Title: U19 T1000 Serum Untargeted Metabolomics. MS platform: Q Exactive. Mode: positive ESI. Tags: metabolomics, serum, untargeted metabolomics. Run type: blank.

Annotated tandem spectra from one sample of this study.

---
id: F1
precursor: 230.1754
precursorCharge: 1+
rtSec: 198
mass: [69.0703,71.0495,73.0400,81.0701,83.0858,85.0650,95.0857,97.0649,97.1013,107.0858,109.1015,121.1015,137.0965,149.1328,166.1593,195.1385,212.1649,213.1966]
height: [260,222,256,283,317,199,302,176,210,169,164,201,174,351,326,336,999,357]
ann: ["C5H9+","C4H7O+",null,"C6H9+","C6H11+","C5H9O+","C7H11+","C6H9O+","C7H13+","C8H11+","C8H13+",null,"C9H13O+ (C3H11NO2 lost)","C11H17+ (CH7NO3 lost)","C11H20N+ (CH2O2 + H2O lost)","C12H19O2+ (H2O + NH3 lost)","C12H22NO2+ (H2O lost)",null]
Result: Composition C12H24NO3+; not identified further. (p = 0.98)

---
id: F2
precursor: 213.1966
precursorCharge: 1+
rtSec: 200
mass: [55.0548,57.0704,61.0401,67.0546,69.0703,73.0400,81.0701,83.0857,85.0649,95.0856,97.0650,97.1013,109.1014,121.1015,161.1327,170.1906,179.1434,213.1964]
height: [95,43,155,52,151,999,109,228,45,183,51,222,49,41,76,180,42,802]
ann: ["C4H7+","C4H9+",null,"C5H7+","C5H9+","C2H5N2O+","C6H9+","C6H11+","C5H9O+","C7H11+","C6H9O+","C7H13+","C8H13+",null,null,"C11H24N+ (HNCO lost)",null,"C12H25N2O+ precursor"]
Result: Tentative composition C12H25N2O+. (p = 0.86)

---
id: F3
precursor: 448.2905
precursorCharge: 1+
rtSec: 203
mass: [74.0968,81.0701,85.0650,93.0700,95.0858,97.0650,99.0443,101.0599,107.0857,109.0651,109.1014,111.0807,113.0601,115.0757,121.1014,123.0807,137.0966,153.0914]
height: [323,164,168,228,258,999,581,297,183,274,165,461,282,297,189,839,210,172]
ann: [null,"C6H9+","C5H9O+","C7H9+","C7H11+","C6H9O+","C5H7O2+","C5H9O2+","C8H11+","C7H9O+","C8H13+","C7H11O+","C6H9O2+","C6H11O2+",null,"C8H11O+","C9H13O+","C9H13O2+"]
Result: Composition C22H42NO8+; not identified further. (p = 0.97)

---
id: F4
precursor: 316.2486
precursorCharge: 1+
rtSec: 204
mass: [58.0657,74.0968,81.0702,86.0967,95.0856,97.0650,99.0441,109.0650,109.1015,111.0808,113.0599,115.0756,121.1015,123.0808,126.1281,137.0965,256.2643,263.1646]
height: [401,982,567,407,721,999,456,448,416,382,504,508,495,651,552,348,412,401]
ann: [null,null,"C6H9+",null,"C7H11+","C6H9O+","C5H7O2+","C7H9O+","C8H13+","C7H11O+","C6H9O2+","C6H11O2+",null,"C8H11O+",null,"C9H13O+",null,null]
Result: Tentative composition C17H34NO4+. (p = 0.79)

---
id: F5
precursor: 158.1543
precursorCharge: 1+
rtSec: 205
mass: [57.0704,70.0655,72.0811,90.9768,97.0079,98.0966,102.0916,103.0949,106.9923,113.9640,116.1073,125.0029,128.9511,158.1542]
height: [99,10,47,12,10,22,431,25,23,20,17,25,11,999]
ann: ["C4H9+",null,"C4H10N+ (C5H10O lost)",null,null,"C6H12N+ (C3H8O lost)","C5H12NO+ (C4H8 lost)",null,null,null,null,null,null,"C9H20NO+ precursor"]
Result: Composition C9H20NO+; not identified further. (p = 1.00)

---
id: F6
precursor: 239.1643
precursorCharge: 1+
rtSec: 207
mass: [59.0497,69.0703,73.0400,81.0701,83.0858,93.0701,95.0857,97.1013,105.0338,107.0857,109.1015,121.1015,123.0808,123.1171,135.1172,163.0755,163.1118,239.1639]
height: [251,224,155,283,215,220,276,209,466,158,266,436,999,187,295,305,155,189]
ann: ["C3H7O+","C5H9+",null,"C6H9+","C6H11+","C7H9+","C7H11+","C7H13+","C7H5O+","C8H11+","C8H13+",null,"C8H11O+",null,"C10H15+",null,"C11H15O+ (C3H8O2 lost)","C14H23O3+ precursor"]
Result: Tentative composition C14H23O3+. (p = 0.59)

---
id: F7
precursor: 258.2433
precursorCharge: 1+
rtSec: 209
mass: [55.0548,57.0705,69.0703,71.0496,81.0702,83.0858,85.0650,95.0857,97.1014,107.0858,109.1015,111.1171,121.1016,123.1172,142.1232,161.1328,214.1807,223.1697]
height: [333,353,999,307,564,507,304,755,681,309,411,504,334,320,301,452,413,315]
ann: ["C4H7+","C4H9+","C5H9+","C4H7O+","C6H9+","C6H11+","C5H9O+","C7H11+","C7H13+","C8H11+","C8H13+","C8H15+",null,null,null,null,"C12H24NO2+ (C3H8 lost)",null]
Result: Composition C15H32NO2+; not identified further. (p = 1.00)

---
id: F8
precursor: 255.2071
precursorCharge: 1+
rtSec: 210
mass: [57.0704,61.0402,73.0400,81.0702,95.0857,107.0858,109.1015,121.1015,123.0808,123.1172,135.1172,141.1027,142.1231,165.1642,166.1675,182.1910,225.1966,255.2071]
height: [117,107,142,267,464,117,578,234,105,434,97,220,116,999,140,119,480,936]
ann: ["C4H9+",null,"C2H5N2O+","C6H9+","C7H11+","C8H11+","C8H13+",null,"C8H11O+",null,"C10H15+","C7H13N2O+","C8H16NO+","C12H21+ (C2H6N2O2 lost)",null,"C12H24N+ (C2H3NO2 lost)","C13H25N2O+ (CH2O lost)","C14H27N2O2+ precursor"]
Result: Tentative composition C14H27N2O2+. (p = 0.81)

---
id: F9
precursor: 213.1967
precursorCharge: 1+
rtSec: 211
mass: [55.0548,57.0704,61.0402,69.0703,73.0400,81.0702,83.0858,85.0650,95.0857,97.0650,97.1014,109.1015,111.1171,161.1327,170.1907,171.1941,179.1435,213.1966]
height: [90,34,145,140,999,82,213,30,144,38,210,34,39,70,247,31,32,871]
ann: ["C4H7+",null,null,"C5H9+","C2H5N2O+","C6H9+","C6H11+",null,"C7H11+",null,"C7H13+",null,null,null,"C11H24N+ (HNCO lost)",null,null,"C12H25N2O+ precursor"]
Result: Ion C12H25N2O+, likely [M+H]+ of C12H24N2O; structure open. (p = 0.91).
Ranked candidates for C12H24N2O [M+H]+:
  0.20 C=CCCCCCCCCCNC(N)=O (in silico)
  0.05 5-nonyl-4,5-dihydro-1,3-oxazol-2-amine, CCCCCCCCCC1CN=C(N)O1
  0.75 something else

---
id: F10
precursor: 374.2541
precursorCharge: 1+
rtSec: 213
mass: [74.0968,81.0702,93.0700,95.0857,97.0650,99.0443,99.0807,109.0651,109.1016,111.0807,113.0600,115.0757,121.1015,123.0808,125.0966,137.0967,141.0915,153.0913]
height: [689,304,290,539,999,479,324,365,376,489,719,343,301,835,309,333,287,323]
ann: [null,"C6H9+","C7H9+","C7H11+","C6H9O+","C5H7O2+","C6H11O+","C7H9O+","C8H13+","C7H11O+","C6H9O2+","C6H11O2+",null,"C8H11O+","C8H13O+","C9H13O+","C8H13O2+","C9H13O2+"]
Result: Composition C19H36NO6+; not identified further. (p = 0.93)

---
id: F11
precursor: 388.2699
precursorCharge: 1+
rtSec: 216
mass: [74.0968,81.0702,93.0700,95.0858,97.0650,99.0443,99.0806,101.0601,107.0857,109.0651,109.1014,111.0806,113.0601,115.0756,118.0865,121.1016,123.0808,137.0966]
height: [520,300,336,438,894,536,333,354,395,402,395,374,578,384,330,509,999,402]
ann: [null,"C6H9+","C7H9+","C7H11+","C6H9O+","C5H7O2+","C6H11O+","C5H9O2+","C8H11+","C7H9O+","C8H13+","C7H11O+","C6H9O2+","C6H11O2+",null,null,"C8H11O+","C9H13O+"]
Result: Composition C20H38NO6+; not identified further. (p = 0.93)

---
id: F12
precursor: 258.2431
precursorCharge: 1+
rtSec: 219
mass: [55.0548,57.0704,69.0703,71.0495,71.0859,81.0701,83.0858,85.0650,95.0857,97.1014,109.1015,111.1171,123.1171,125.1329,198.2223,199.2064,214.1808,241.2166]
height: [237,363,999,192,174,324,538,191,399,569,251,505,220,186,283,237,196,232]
ann: ["C4H7+","C4H9+","C5H9+","C4H7O+","C5H11+","C6H9+","C6H11+","C5H9O+","C7H11+","C7H13+","C8H13+","C8H15+",null,"C9H17+","C13H28N+ (C2H4O2 lost)","C13H27O+ (C2H5NO lost)","C12H24NO2+ (C3H8 lost)","C15H29O2+ (NH3 lost)"]
Result: Composition C15H32NO2+; not identified further. (p = 1.00)

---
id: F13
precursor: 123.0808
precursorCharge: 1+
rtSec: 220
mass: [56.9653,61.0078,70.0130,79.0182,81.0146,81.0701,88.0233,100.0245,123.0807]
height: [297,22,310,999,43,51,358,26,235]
ann: [null,null,null,"C5H3O+ (C3H8 lost)",null,"C6H9+ (C2H2O lost)",null,null,"C8H11O+ precursor"]
Result: Ion C8H11O+, likely [M+H]+ of C8H10O; structure open. (p = 0.98)

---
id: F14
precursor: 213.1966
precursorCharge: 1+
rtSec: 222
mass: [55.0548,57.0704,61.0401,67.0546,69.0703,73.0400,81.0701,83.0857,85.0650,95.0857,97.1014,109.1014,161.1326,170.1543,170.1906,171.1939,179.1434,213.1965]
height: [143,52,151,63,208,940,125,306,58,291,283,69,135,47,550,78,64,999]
ann: ["C4H7+","C4H9+",null,"C5H7+","C5H9+","C2H5N2O+","C6H9+","C6H11+","C5H9O+","C7H11+","C7H13+","C8H13+",null,"C10H20NO+ (C2H5N lost)","C11H24N+ (HNCO lost)",null,null,"C12H25N2O+ precursor"]
Result: Tentative composition C12H25N2O+. (p = 0.78)

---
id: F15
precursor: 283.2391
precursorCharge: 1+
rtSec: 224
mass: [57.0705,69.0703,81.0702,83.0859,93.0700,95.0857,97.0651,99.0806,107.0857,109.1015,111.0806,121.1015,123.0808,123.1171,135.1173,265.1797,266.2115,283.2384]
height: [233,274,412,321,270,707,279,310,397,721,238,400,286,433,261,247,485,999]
ann: ["C4H9+","C5H9+","C6H9+","C6H11+","C7H9+","C7H11+","C6H9O+","C6H11O+","C8H11+","C8H13+","C7H11O+",null,"C8H11O+",null,"C10H15+",null,"C16H28NO2+ (NH3 lost)","C16H31N2O2+ precursor"]
Result: The ion is best explained as C16H31N2O2+.

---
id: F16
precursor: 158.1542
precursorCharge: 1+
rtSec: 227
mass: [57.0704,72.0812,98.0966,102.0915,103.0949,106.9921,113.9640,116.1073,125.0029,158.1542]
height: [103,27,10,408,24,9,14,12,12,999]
ann: ["C4H9+","C4H10N+ (C5H10O lost)",null,"C5H12NO+ (C4H8 lost)",null,null,null,null,null,"C9H20NO+ precursor"]
Result: Ion C9H20NO+, likely [M+H]+ of C9H19NO; structure open. (p = 0.97)

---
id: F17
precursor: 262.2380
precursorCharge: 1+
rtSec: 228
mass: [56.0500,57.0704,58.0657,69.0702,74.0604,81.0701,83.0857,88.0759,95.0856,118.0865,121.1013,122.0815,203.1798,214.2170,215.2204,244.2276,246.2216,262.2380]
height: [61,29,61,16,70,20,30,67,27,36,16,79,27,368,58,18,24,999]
ann: ["C3H6N+","C4H9+","C3H8N+","C5H9+","C3H8NO+","C6H9+","C6H11+","C4H10NO+","C7H11+","C5H12NO2+",null,"C4H12NO3+",null,"C13H28NO+ (CH4O2 lost)",null,"C14H30NO2+ (H2O lost)",null,"C14H32NO3+ precursor"]
Result: Composition C14H32NO3+; not identified further. (p = 0.98)

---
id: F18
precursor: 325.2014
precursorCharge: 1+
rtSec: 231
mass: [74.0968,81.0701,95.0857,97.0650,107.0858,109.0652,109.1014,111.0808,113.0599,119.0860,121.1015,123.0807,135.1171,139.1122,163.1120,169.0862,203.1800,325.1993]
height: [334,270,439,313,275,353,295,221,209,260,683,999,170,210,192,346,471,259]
ann: [null,"C6H9+","C7H11+","C6H9O+","C8H11+","C7H9O+","C8H13+","C7H11O+","C6H9O2+","C9H11+",null,"C8H11O+","C10H15+","C9H15O+","C11H15O+","C9H13O3+","C15H23+","C18H29O5+ precursor"]
Result: Composition C18H29O5+; not identified further. (p = 0.99)

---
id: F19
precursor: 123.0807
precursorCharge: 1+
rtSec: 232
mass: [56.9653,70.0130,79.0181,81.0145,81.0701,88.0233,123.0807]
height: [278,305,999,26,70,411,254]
ann: [null,null,"C5H3O+ (C3H8 lost)",null,"C6H9+ (C2H2O lost)",null,"C8H11O+ precursor"]
Result: Ion C8H11O+, likely [M+H]+ of C8H10O; structure open. (p = 0.99)

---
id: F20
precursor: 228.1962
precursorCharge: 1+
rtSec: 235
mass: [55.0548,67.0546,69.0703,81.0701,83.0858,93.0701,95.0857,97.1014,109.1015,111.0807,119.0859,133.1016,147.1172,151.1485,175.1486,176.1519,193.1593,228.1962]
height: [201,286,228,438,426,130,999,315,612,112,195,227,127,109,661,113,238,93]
ann: ["C4H7+","C5H7+","C5H9+","C6H9+","C6H11+","C7H9+","C7H11+","C7H13+","C8H13+","C7H11O+","C9H11+","C10H13+ (C3H13NO2 lost)","C11H15+ (C2H11NO2 lost)","C11H19+ (C2H7NO2 lost)","C13H19+ (2 H2O + NH3 lost)",null,"C13H21O+ (H2O + NH3 lost)","C13H26NO2+ precursor"]
Result: Composition C13H26NO2+; not identified further. Class: Fatty Acyls. (p = 1.00)

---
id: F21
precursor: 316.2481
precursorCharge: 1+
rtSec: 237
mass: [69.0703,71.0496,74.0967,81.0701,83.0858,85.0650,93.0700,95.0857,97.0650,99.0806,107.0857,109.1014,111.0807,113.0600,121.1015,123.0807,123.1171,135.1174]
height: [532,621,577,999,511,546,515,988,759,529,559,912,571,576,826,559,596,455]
ann: ["C5H9+","C4H7O+",null,"C6H9+","C6H11+","C5H9O+","C7H9+","C7H11+","C6H9O+","C6H11O+","C8H11+","C8H13+","C7H11O+","C6H9O2+",null,"C8H11O+",null,"C10H15+"]
Result: Tentative composition C17H34NO4+. (p = 0.89)

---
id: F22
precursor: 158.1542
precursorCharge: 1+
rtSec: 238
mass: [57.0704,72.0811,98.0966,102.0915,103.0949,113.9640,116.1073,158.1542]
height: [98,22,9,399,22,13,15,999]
ann: ["C4H9+","C4H10N+ (C5H10O lost)",null,"C5H12NO+ (C4H8 lost)",null,null,null,"C9H20NO+ precursor"]
Result: Ion C9H20NO+, likely [M+H]+ of C9H19NO; structure open. (p = 0.97)

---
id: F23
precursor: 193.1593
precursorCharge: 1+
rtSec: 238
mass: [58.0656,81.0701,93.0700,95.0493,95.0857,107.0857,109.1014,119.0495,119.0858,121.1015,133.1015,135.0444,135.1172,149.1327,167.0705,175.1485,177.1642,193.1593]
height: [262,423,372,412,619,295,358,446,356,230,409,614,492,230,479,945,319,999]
ann: [null,"C6H9+","C7H9+","C6H7O+ (C7H14 lost)","C7H11+ (C6H10O lost)","C8H11+ (C5H10O lost)","C8H13+ (C5H8O lost)",null,"C9H11+ (C4H10O lost)",null,"C10H13+ (C3H8O lost)",null,"C10H15+ (C3H6O lost)","C11H17+ (C2H4O lost)",null,"C13H19+ (H2O lost)",null,"C13H21O+ precursor"]
Result: Composition C13H21O+; not identified further. Class: Prenol lipids. Possibly formed in the source. (p = 1.00)

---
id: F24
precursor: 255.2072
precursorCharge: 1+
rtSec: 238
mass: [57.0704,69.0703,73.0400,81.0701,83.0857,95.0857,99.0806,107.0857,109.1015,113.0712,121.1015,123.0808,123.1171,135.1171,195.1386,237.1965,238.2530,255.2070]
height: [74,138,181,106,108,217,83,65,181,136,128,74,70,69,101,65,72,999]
ann: ["C4H9+","C5H9+","C2H5N2O+","C6H9+","C6H11+","C7H11+","C6H11O+","C8H11+","C8H13+","C5H9N2O+",null,"C8H11O+",null,"C10H15+","C12H19O2+ (C2H8N2 lost)","C14H25N2O+ (H2O lost)",null,"C14H27N2O2+ precursor"]
Result: Composition C14H27N2O2+; not identified further. (p = 0.91)

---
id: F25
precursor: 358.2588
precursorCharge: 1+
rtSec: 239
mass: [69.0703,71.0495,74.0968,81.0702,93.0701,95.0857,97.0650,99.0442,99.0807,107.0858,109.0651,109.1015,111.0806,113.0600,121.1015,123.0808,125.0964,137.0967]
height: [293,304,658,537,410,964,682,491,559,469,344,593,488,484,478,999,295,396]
ann: ["C5H9+","C4H7O+",null,"C6H9+","C7H9+","C7H11+","C6H9O+","C5H7O2+","C6H11O+","C8H11+","C7H9O+","C8H13+","C7H11O+","C6H9O2+",null,"C8H11O+","C8H13O+","C9H13O+"]
Result: Composition C19H36NO5+; not identified further. (p = 0.97)

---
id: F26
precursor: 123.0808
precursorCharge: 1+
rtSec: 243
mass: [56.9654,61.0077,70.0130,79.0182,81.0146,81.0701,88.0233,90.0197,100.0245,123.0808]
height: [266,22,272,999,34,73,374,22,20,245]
ann: [null,null,null,"C5H3O+ (C3H8 lost)",null,"C6H9+ (C2H2O lost)",null,null,null,"C8H11O+ precursor"]
Result: Ion C8H11O+, likely [M+H]+ of C8H10O; structure open. (p = 0.98)

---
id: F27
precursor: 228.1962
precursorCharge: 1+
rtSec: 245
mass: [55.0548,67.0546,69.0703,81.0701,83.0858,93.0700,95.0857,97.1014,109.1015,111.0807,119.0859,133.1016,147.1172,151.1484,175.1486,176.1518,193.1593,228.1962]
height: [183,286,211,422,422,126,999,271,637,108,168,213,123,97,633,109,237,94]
ann: ["C4H7+","C5H7+","C5H9+","C6H9+","C6H11+","C7H9+","C7H11+","C7H13+","C8H13+","C7H11O+","C9H11+","C10H13+ (C3H13NO2 lost)","C11H15+ (C2H11NO2 lost)","C11H19+ (C2H7NO2 lost)","C13H19+ (2 H2O + NH3 lost)",null,"C13H21O+ (H2O + NH3 lost)","C13H26NO2+ precursor"]
Result: Composition C13H26NO2+; not identified further. Class: Fatty Acyls. (p = 1.00)

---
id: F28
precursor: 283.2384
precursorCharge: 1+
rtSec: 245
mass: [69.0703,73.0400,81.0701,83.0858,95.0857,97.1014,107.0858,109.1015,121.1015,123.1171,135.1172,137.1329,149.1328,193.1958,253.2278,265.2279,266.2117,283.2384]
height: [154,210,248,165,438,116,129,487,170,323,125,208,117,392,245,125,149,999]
ann: ["C5H9+","C2H5N2O+","C6H9+","C6H11+","C7H11+","C7H13+","C8H11+","C8H13+",null,null,"C10H15+","C10H17+","C11H17+","C14H25+ (C2H6N2O2 lost)","C15H29N2O+ (CH2O lost)","C16H29N2O+ (H2O lost)","C16H28NO2+ (NH3 lost)","C16H31N2O2+ precursor"]
Result: Ion C16H31N2O2+, likely [M+H]+ of C16H30N2O2; structure open. (p = 0.85)

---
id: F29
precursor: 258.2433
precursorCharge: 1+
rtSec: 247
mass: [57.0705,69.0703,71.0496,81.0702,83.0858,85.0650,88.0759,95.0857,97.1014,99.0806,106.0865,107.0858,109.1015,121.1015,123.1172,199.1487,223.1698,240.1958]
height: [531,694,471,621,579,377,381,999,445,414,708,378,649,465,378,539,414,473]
ann: ["C4H9+","C5H9+","C4H7O+","C6H9+","C6H11+","C5H9O+",null,"C7H11+","C7H13+","C6H11O+",null,"C8H11+","C8H13+",null,null,null,null,null]
Result: Composition C15H32NO2+; not identified further. (p = 1.00)
